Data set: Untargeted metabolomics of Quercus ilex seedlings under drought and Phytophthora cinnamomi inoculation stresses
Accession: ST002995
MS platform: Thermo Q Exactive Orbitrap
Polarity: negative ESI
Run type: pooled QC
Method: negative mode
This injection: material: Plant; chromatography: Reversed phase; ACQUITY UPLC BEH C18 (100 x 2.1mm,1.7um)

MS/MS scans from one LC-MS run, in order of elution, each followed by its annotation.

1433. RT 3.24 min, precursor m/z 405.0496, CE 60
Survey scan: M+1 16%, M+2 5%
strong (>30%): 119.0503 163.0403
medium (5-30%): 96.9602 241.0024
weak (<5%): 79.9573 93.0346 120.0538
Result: C15H17O11S-; most likely C15H18O11S as [M-H]-. No structure assigned.
Assigned peaks: 96.9602 HO4S-; 119.0503 C8H7O-; 163.0403 C9H7O3-; 241.0024 C6H9O8S-
Structure candidates for C15H18O11S [M-H]-, most likely first: O=C(O)C=Cc1ccc(OC2OC(CO)C(O)C(O)C2OS(=O)(=O)O)cc1 (in silico), p=0.06; O=C(O)C=Cc1ccccc1OC1OC(CO)C(O)C(O)C1OS(=O)(=O)O (in silico), p=0.06; O=C(C=Cc1ccc(O)cc1)OC1OC(CO)C(O)C(O)C1OS(=O)(=O)O, p=0.05; none of these, p=0.83

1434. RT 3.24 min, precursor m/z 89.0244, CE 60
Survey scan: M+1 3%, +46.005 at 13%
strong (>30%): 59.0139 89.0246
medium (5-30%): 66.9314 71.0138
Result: C3H5O3-; most likely C3H6O3 as [M-H]-. No structure assigned.
Assigned peaks: 59.0139 C2H3O2- loss of CH2O; 71.0138 C3H3O2- loss of H2O; 89.0246 C3H5O3- precursor
Structure candidates for C3H6O3 [M-H]-, most likely first: 2-methyloxirane-2,3-diol, CC1(O)OC1O, p=0.24; Dihydroxyacetone, O=C(CO)CO, p=0.12; cyclopropane-1,1,2-triol, OC1CC1(O)O, p=0.11; Methoxyacetic acid, COCC(=O)O, p=0.10; none of these, p=0.43

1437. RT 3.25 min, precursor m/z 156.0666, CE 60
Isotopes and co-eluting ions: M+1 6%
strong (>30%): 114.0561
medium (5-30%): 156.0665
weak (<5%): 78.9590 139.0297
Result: The ion is C7H10NO3-. Possibly formed in the source.
Assigned peaks: 114.0561 C5H8NO2- loss of C2H2O; 156.0665 C7H10NO3- precursor

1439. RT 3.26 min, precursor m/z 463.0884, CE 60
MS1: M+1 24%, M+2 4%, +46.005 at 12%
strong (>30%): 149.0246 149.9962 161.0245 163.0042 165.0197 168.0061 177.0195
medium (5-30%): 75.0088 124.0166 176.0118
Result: C21H19O12-; most likely C21H20O12 as [M-H]-. No structure assigned.
Assigned peaks: 75.0088 C2H3O3-; 124.0166 C6H4O3-•; 149.0246 C8H5O3-; 161.0245 C9H5O3-; 165.0197 C8H5O4-; 168.0061 C7H4O5-•; 177.0195 C9H5O4-

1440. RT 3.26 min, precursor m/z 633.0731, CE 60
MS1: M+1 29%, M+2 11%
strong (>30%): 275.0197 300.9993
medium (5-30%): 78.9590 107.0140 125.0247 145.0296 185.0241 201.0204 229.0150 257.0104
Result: C27H22O18, [M-H]-: Corilagin or an isomer (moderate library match). O=C(OC1OC2COC(=O)c3cc(O)c(O)c(O)c3-c3c(cc(O)c(O)c3O)C(=O)OC(C2O)C1O)c1cc(O)c(O)c(O)c1.
Assigned peaks: 125.0247 C6H5O3-; 145.0296 C9H5O2-; 275.0197 C13H7O7-
